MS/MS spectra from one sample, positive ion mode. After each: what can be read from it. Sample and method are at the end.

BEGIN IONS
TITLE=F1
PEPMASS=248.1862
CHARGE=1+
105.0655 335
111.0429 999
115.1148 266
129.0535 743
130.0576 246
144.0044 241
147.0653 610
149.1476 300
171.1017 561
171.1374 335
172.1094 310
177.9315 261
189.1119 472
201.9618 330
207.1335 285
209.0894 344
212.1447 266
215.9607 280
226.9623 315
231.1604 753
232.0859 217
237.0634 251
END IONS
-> Composition C12H26NO4+; not identified further. Confidence 0.96. RT 1.2 min.
Chance of each structure for C12H22O4 [M+NH4]+: Diisopropyl adipate, CC(C)OC(=O)CCCCC(=O)OC(C)C (0.30) | something else (0.70)
Annotated peaks: 111.0429: C6H7O2+ (loss of C6H19NO2) | 129.0535: C6H9O3+ (loss of C6H17NO) | 147.0653: C6H11O4+ (loss of C6H15N) | 171.1017: C9H15O3+ (loss of C3H11NO) | 171.1374: C10H19O2+ (loss of C2H7NO2) | 189.1119: C9H17O4+ (loss of C3H9N) | 231.1604: C12H23O4+ (loss of NH3)

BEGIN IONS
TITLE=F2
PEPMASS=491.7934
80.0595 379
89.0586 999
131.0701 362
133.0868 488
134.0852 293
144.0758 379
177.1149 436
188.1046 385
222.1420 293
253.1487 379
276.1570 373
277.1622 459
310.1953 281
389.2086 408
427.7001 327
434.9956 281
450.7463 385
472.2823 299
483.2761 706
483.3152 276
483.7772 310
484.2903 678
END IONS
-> Unassigned. RT 3.4 min.

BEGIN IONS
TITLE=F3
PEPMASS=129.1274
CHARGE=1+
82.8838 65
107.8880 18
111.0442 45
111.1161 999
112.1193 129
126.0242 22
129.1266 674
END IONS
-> Composition C8H17O+; not identified further. Confidence 1.00. RT 3.7 min.
Chance of each structure for C8H16O [M+H]+: 2,5-diethyloxolane, CCC1CCC(CC)O1 (0.06) | 2,2,3,4,4-pentamethyloxetane, CC1C(C)(C)OC1(C)C (0.05) | 2,2,5,5-Tetramethyltetrahydrofuran, CC1(C)CCC(C)(C)O1 (0.04) | 3,5-dimethylcyclohexanol, CC1CC(C)CC(O)C1 (0.04) | 2,5-dimethylhex-5-en-2-ol, C=C(C)CCC(C)(C)O (0.03) | something else (0.78)
Annotated peaks: 111.1161: C8H15+ (loss of H2O) | 129.1266: C8H17O+ precursor

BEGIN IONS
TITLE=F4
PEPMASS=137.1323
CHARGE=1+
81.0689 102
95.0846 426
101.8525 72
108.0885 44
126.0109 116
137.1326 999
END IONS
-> Composition C10H17+; not identified further. Confidence 1.00. RT 4.7 min.
Annotated peaks: 81.0689: C6H9+ (loss of C4H8) | 95.0846: C7H11+ (loss of C3H6) | 137.1326: C10H17+ precursor

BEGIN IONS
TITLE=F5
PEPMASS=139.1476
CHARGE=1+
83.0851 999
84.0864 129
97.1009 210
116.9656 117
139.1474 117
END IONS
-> Composition C10H19+; not identified further. Confidence 1.00. RT 5.2 min.
Chance of each structure for C10H20O [M+H-H2O]+: 2,7-dimethyloct-6-en-2-ol, CC(C)=CCCCC(C)(C)O (0.08) | 1,2,4,4-tetramethylcyclohexan-1-ol, CC1CC(C)(C)CCC1(C)O (0.05) | Menthol(-), CC1CCC(C(C)C)C(O)C1 (0.04) | something else (0.83)
Annotated peaks: 83.0851: C6H11+ (loss of C4H8) | 97.1009: C7H13+ (loss of C3H6) | 139.1474: C10H19+ precursor

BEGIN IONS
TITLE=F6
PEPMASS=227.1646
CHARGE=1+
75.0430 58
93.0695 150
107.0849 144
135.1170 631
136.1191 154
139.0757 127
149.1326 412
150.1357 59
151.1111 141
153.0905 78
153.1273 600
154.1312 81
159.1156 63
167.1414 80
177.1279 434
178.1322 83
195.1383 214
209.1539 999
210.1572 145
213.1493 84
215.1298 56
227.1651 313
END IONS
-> Composition C13H23O3+; not identified further. Confidence 1.00. RT 5.4 min.
Annotated peaks: 75.0430: C3H7O2+ (loss of C10H16O) | 93.0695: C7H9+ (loss of C6H14O3) | 107.0849: C8H11+ (loss of C5H12O3) | 135.1170: C10H15+ (loss of C3H8O3) | 139.0757: C8H11O2+ (loss of C5H12O) | 149.1326: C11H17+ (loss of C2H6O3) | 151.1111: C10H15O+ (loss of C3H8O2) | 153.0905: C9H13O2+ (loss of C4H10O) | 153.1273: C10H17O+ (loss of C3H6O2) | 159.1156: C12H15+ (loss of CH8O3) | 167.1414: C11H19O+ (loss of C2H4O2) | 177.1279: C12H17O+ (loss of CH6O2) | 195.1383: C12H19O2+ (loss of CH4O) | 209.1539: C13H21O2+ (loss of H2O) | 213.1493: C12H21O3+ (loss of CH2) | 227.1651: C13H23O3+ precursor

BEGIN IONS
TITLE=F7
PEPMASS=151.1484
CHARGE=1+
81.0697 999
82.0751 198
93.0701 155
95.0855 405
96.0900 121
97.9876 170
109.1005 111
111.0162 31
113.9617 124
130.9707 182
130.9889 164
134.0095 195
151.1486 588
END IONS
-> Composition C11H19+; not identified further. Confidence 0.96. RT 5.4 min.
Annotated peaks: 81.0697: C6H9+ (loss of C5H10) | 93.0701: C7H9+ (loss of C4H10) | 95.0855: C7H11+ (loss of C4H8) | 109.1005: C8H13+ (loss of C3H6) | 151.1486: C11H19+ precursor

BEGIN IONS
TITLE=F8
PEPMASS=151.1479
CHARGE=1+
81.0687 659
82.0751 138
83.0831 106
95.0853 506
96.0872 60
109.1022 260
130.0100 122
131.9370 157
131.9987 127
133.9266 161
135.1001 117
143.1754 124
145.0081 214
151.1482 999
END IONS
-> Composition C11H19+; not identified further. Confidence 0.97. RT 5.5 min.
Annotated peaks: 81.0687: C6H9+ (loss of C5H10) | 95.0853: C7H11+ (loss of C4H8) | 109.1022: C8H13+ (loss of C3H6) | 151.1482: C11H19+ precursor

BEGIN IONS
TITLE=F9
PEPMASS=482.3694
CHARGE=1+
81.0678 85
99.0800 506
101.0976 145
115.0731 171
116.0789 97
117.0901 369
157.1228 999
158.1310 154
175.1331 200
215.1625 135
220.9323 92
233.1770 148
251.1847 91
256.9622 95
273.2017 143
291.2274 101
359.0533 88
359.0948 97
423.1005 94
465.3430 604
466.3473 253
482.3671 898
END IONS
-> Likely formula C24H48O8 ([M+NH4]+, ion C24H52NO8+). Confidence 0.92. RT 5.5 min.
Chance of each structure for C24H48O8 [M+NH4]+: CCC(C)(C)C(=O)OCCCOCCCOCCCOCCCOCCCOCCCO (0.10) | C=CCOCC(C)OCC(C)OCC(C)OCC(C)OCC(C)OCC(C)OCC(C)O (in silico) (0.09) | something else (0.81)
Annotated peaks: 99.0800: C6H11O+ | 117.0901: C6H13O2+ | 157.1228: C9H17O2+ | 175.1331: C9H19O3+ | 215.1625: C12H23O3+ | 251.1847: C12H27O5+ | 465.3430: C24H49O8+ (loss of NH3) | 482.3671: C24H52NO8+ precursor

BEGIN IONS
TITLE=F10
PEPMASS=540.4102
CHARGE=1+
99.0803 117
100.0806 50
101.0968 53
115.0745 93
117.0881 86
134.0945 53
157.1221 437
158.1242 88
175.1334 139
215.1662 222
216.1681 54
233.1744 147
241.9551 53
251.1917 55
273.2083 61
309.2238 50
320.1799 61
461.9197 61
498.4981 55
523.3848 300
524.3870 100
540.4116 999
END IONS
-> Composition C27H58NO9+; not identified further. Confidence 0.98. RT 5.9 min.
Annotated peaks: 99.0803: C6H11O+ | 101.0968: C6H13O+ | 115.0745: C6H11O2+ | 157.1221: C9H17O2+ | 175.1334: C9H19O3+ | 233.1744: C12H25O4+ | 523.3848: C27H55O9+ (loss of NH3) | 540.4116: C27H58NO9+ precursor

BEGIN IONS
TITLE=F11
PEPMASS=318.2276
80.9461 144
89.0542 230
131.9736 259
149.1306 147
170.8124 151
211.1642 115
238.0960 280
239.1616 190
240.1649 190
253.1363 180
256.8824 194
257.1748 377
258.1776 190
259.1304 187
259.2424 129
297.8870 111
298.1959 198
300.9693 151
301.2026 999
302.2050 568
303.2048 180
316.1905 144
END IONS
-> No annotation. RT 5.9 min.

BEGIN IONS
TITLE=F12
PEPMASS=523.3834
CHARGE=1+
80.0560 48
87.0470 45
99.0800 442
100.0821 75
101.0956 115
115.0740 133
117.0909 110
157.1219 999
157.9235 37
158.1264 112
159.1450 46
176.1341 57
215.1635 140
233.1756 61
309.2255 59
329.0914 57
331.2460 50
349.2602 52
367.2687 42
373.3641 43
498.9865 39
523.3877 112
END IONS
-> Likely formula C27H54O9 ([M+H]+, ion C27H55O9+). Likely class: Organooxygen compounds. Confidence 0.92. RT 5.9 min.
Chance of each structure for C27H54O9 [M+H]+: C=CCOCC(C)OCC(C)OCC(C)OCC(C)OCC(C)OCC(C)OCC(C)OCC(C)O (in silico) (0.14) | C=CCOC(C)COC(C)COC(C)COC(C)COC(C)COC(C)COC(C)COC(C)CO (in silico) (0.04) | something else (0.82)
Annotated peaks: 99.0800: C6H11O+ | 101.0956: C6H13O+ | 115.0740: C6H11O2+ | 117.0909: C6H13O2+ | 157.1219: C9H17O2+ | 215.1635: C12H23O3+ | 233.1756: C12H25O4+ | 309.2255: C15H33O6+ | 331.2460: C18H35O5+ (loss of C9H20O4) | 349.2602: C18H37O6+ (loss of C9H18O3) | 367.2687: C18H39O7+ (loss of C9H16O2) | 373.3641: C23H49O3+ (loss of C4H6O6) | 523.3877: C27H55O9+ precursor

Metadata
Source given for the study: Homo sapiens
Instrument: maXis
Method: UPLC-Q-TOF maXis positive mode
Material: personal beauty product
Dataset: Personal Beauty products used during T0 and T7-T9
